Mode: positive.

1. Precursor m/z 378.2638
tall (30-100%)	79.055 [C6H7+]; 81.071 [C6H9+]; 91.055 [C7H7+]; 93.070 [C7H9+]; 105.070 [C8H9+]; 117.070 [C9H9+]; 119.086 [C9H11+]; 131.086 [C10H11+]; 143.086 [C11H11+]; 145.101
Result: Ion formula C22H36NO4+; adduct and structure open. Confidence 1.00. It comes off at 10.0 min.

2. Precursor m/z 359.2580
tall (30-100%)	81.071 [C6H9+]; 91.055 [C7H7+]; 93.070 [C7H9+]; 95.086 [C7H11+]; 105.070 [C8H9+]; 107.086 [C8H11+]; 119.086 [C9H11+]; 145.101; 157.101 [C12H13+]; 185.132 [C14H17+]
Result: Ion formula C23H35O3+; adduct and structure open. Confidence 1.00. It comes off at 9.9 min.

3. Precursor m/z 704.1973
tall (30-100%)	184.073 [C4H11FN3O4+]
medium (5-30%)	86.097 [C5H12N+]; 104.107 [C5H14NO+]; 125.000
Result: C26H32F2N7O14+ fits the precursor and fragments; [M+H]+ of C26H31F2N7O14. Structure not assigned. It comes off at 10.0 min.

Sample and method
Source given for the study: environmental samples
Mass spectrometer: Q Exactive
Preparation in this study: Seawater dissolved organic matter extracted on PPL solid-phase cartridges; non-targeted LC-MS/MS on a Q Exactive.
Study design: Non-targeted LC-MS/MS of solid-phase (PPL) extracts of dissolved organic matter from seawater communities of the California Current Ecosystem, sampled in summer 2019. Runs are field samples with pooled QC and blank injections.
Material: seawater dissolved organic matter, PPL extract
Extract: PPL solid-phase extraction
Setting: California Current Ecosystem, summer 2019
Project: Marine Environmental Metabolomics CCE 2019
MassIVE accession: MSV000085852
